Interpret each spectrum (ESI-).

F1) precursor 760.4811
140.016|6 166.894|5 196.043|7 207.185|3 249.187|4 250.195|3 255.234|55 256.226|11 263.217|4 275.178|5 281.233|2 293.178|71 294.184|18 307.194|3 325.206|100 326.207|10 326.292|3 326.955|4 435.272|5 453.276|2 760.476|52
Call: Likely formula C39H72NO11P ([M-H]-, ion C39H71NO11P-). Class: Glycerophospholipids. Retention 2.8 min. Energy setting: 20.

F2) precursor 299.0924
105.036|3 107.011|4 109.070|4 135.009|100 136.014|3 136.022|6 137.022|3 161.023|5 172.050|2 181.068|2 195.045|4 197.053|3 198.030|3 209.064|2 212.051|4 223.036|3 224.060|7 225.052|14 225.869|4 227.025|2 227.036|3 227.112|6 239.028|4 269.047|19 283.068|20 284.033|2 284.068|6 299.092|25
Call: Composition C17H15O5-; not identified further. Class: Flavonoids. Retention 0.5 min. Energy setting: 20.

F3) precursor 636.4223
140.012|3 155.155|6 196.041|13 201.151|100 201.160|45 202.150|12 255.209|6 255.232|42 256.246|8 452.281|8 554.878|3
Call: No annotation. Retention 2.5 min. Energy setting: 20.

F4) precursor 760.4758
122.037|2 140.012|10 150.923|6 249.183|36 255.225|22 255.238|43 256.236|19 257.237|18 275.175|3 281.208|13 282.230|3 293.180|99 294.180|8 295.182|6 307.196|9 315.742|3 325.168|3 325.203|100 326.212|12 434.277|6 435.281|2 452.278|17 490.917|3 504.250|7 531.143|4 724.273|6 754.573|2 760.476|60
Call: Likely formula C39H72NO11P ([M-H]-, ion C39H71NO11P-). Retention 2.8 min. Energy setting: 20.

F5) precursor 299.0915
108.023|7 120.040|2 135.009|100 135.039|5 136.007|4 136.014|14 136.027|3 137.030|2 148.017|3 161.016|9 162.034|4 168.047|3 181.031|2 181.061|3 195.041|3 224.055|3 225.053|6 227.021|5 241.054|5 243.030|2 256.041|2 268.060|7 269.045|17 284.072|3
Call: Likely formula C17H16O5 ([M-H]-, ion C17H15O5-). Retention 0.4 min. Energy setting: 20.

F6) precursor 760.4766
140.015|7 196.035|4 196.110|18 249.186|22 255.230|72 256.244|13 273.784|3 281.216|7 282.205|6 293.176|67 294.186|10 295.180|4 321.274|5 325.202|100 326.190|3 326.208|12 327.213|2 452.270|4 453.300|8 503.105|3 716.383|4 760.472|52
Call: Likely formula C39H72NO11P ([M-H]-, ion C39H71NO11P-). Class: Glycerophospholipids. Retention 2.8 min. Energy setting: 20.

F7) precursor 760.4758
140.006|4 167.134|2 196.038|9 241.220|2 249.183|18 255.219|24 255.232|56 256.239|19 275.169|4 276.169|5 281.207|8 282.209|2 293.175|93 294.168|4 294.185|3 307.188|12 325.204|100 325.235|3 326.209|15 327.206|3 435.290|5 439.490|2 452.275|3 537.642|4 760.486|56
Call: Likely formula C39H72NO11P ([M-H]-, ion C39H71NO11P-). Retention 2.8 min. Energy setting: 20.

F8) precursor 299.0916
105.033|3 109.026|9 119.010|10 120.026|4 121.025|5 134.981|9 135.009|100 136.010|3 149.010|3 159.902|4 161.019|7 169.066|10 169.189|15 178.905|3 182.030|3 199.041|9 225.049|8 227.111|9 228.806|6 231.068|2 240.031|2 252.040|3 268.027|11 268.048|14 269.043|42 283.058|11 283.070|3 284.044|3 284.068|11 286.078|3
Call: Likely formula C17H16O5 ([M-H]-, ion C17H15O5-). Retention 0.5 min. Energy setting: 20.

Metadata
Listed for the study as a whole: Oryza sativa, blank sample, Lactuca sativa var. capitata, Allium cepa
Instrument: Waters Xevo G2 Q-Tof
This injection: organism: Arachis hypogaea; tissue: leaf, stem; growth med: soil (promix and vermiculite)
Project: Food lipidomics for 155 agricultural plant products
